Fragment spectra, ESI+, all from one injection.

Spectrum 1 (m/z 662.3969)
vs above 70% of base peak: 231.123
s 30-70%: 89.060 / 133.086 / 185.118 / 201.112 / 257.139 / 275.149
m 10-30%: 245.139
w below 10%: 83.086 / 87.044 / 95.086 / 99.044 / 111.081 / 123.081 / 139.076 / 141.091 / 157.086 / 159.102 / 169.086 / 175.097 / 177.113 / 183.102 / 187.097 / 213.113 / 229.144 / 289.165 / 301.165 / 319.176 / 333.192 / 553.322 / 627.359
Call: C29H60NO15+; most likely C29H56O15 as [M+NH4]+. No structure assigned. Estimated probability 0.99. tR 5.9 min.
Annotated peaks: m/z 301.165 C15H25O6+ | m/z 289.165 C14H25O6+ | m/z 275.149 C13H23O6+ | m/z 257.139 C13H21O5+ | m/z 245.139 C12H21O5+ | m/z 231.123 C11H19O5+ | m/z 229.144 C12H21O4+ | m/z 213.113 C11H17O4+ | m/z 201.112 C10H17O4+ | m/z 187.097 C9H15O4+ | m/z 185.118 C10H17O3+ | m/z 183.102 C10H15O3+ | m/z 177.113 C8H17O4+ | m/z 175.097 C8H15O4+ | m/z 169.086 C9H13O3+ | m/z 159.102 C8H15O3+ | m/z 157.086 C8H13O3+ | m/z 111.081 C7H11O+ | m/z 99.044 C5H7O2+ | m/z 95.086 C7H11+ | m/z 89.060 C4H9O2+ | m/z 87.044 C4H7O2+ | m/z 83.086 C6H11+

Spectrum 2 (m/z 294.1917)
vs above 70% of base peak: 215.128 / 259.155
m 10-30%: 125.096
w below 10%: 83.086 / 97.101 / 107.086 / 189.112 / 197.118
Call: C13H28NO6+; most likely C13H24O6 as [M+NH4]+. No structure assigned. Estimated probability 1.00. tR 5.8 min.
Possible structures for C13H24O6 [M+NH4]+ (probability): bis(2-hydroxyethyl) nonanedioate, O=C(CCCCCCCC(=O)OCCO)OCCO (0.43) | 9-[2-(2-hydroxyethoxy)ethoxy]-9-oxononanoic acid, O=C(O)CCCCCCCC(=O)OCCOCCO (0.18) | bis(2-hydroxyethyl) 2,2-di(propan-2-yl)propanedioate, CC(C)C(C(=O)OCCO)(C(=O)OCCO)C(C)C (0.07) | none of these (0.32)
Annotated peaks: m/z 259.155 C13H23O5+ loss of H2O + NH3 | m/z 215.128 C11H19O4+ loss of C2H9NO2 | m/z 189.112 C9H17O4+ | m/z 125.096 C8H13O+ | m/z 97.101 C7H13+

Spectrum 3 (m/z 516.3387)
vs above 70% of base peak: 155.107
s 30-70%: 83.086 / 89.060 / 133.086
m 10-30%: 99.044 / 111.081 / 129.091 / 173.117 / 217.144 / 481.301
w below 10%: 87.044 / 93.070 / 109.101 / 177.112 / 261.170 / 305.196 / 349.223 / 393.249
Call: C23H50NO11+; most likely C23H46O11 as [M+NH4]+. No structure assigned. Estimated probability 0.96. tR 5.8 min.
Annotated peaks: m/z 481.301 C23H45O10+ loss of H2O + NH3 | m/z 261.170 C13H25O5+ | m/z 217.144 C11H21O4+ | m/z 177.112 C8H17O4+ | m/z 173.117 C9H17O3+ | m/z 155.107 C9H15O2+ | m/z 129.091 C7H13O2+ | m/z 111.081 C7H11O+ | m/z 109.101 C8H13+ | m/z 99.044 C5H7O2+ | m/z 89.060 C4H9O2+ | m/z 87.044 C4H7O2+ | m/z 83.086 C6H11+

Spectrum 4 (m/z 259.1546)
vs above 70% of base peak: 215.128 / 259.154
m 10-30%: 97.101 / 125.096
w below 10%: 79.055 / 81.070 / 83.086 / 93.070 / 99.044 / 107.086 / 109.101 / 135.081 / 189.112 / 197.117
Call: The ion is C13H23O5+. Estimated probability 0.91. tR 5.8 min.
Annotated peaks: m/z 259.154 C13H23O5+ (precursor) | m/z 215.128 C11H19O4+ loss of C2H4O | m/z 197.117 C11H17O3+ loss of C2H6O2 | m/z 135.081 C9H11O+ | m/z 125.096 C8H13O+ | m/z 107.086 C8H11+ | m/z 99.044 C5H7O2+ | m/z 97.101 C7H13+ | m/z 83.086 C6H11+ | m/z 81.070 C6H9+ | m/z 79.055 C6H7+

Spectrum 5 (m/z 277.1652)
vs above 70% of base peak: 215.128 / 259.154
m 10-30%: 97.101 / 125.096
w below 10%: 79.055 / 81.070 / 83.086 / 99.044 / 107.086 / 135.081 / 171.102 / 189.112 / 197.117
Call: C13H25O6+; most likely C13H24O6 as [M+H]+. No structure assigned. Estimated probability 1.00. tR 5.8 min.
Possible structures for C13H24O6 [M+H]+ (probability): bis(2-hydroxyethyl) nonanedioate, O=C(CCCCCCCC(=O)OCCO)OCCO (0.48) | 9-[2-(2-hydroxyethoxy)ethoxy]-9-oxononanoic acid, O=C(O)CCCCCCCC(=O)OCCOCCO (0.10) | none of these (0.42)
Annotated peaks: m/z 259.154 C13H23O5+ loss of H2O | m/z 215.128 C11H19O4+ loss of C2H6O2 | m/z 189.112 C9H17O4+ loss of C4H8O2 | m/z 125.096 C8H13O+ | m/z 107.086 C8H11+ | m/z 97.101 C7H13+ | m/z 83.086 C6H11+

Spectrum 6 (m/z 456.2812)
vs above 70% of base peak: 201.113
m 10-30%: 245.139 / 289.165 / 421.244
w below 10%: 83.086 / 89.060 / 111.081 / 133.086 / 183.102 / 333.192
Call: C20H42NO10+; most likely C20H38O10 as [M+NH4]+. No structure assigned. Estimated probability 0.99. tR 5.9 min.
Possible structures for C20H38O10 [M+NH4]+ (probability): O=C(O)CCCCCCC(=O)OCCOCCOCCOCCOCCOCCO (in silico) (0.18) | none of these (0.82)
Annotated peaks: m/z 421.244 C20H37O9+ loss of H2O + NH3 | m/z 245.139 C12H21O5+ | m/z 201.113 C10H17O4+ | m/z 183.102 C10H15O3+ | m/z 89.060 C4H9O2+ | m/z 83.086 C6H11+

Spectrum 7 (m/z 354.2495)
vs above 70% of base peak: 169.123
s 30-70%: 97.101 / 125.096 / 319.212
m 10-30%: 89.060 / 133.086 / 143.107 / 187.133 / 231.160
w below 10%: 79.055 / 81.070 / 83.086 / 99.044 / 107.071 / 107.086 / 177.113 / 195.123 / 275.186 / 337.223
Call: C16H36NO7+; most likely C16H32O7 as [M+NH4]+. No structure assigned. Estimated probability 1.00. tR 5.9 min.
Annotated peaks: m/z 337.223 C16H33O7+ loss of NH3 | m/z 319.212 C16H31O6+ loss of H2O + NH3 | m/z 275.186 C14H27O5+ loss of C2H9NO2 | m/z 187.133 C10H19O3+ | m/z 169.123 C10H17O2+ | m/z 143.107 C8H15O2+ | m/z 125.096 C8H13O+ | m/z 107.086 C8H11+ | m/z 99.044 C5H7O2+ | m/z 97.101 C7H13+ | m/z 89.060 C4H9O2+ | m/z 83.086 C6H11+ | m/z 81.070 C6H9+ | m/z 79.055 C6H7+

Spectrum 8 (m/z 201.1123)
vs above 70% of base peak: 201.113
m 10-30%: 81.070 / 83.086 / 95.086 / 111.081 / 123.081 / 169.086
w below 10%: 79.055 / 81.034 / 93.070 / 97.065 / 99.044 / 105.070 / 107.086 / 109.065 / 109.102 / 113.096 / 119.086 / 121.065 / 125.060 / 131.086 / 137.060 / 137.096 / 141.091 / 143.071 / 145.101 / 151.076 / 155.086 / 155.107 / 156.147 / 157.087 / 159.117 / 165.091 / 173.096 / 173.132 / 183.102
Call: The ion is C10H17O4+. Estimated probability 1.00. tR 5.9 min.
Annotated peaks: m/z 201.113 C10H17O4+ (precursor) | m/z 183.102 C10H15O3+ loss of H2O | m/z 169.086 C9H13O3+ loss of CH4O | m/z 165.091 C10H13O2+ loss of 2 H2O | m/z 157.087 C8H13O3+ loss of C2H4O | m/z 155.107 C9H15O2+ loss of CH2O2 | m/z 151.076 C9H11O2+ loss of CH6O2 | m/z 143.071 C7H11O3+ loss of C3H6O | m/z 141.091 C8H13O2+ loss of C2H4O2 | m/z 137.096 C9H13O+ loss of CH2O2 + H2O | m/z 137.060 C8H9O2+ loss of C2H8O2 | m/z 125.060 C7H9O2+ loss of C3H8O2 | m/z 123.081 C8H11O+ loss of C2H6O3 | m/z 121.065 C8H9O+ loss of C2H8O3 | m/z 119.086 C9H11+ loss of CH6O4 | m/z 113.096 C7H13O+ loss of C3H4O3 | m/z 111.081 C7H11O+ loss of C3H6O3 | m/z 109.102 C8H13+ loss of C2H4O4 | m/z 109.065 C7H9O+ loss of C3H8O3 | m/z 107.086 C8H11+ loss of C2H6O4 | m/z 105.070 C8H9+ loss of C2H8O4 | m/z 99.044 C5H7O2+ | m/z 97.065 C6H9O+ | m/z 95.086 C7H11+ | m/z 93.070 C7H9+ | m/z 83.086 C6H11+ | m/z 81.070 C6H9+ | m/z 81.034 C5H5O+ | m/z 79.055 C6H7+

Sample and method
Source given for the study: environmental samples
MS platform: Q Exactive
Material: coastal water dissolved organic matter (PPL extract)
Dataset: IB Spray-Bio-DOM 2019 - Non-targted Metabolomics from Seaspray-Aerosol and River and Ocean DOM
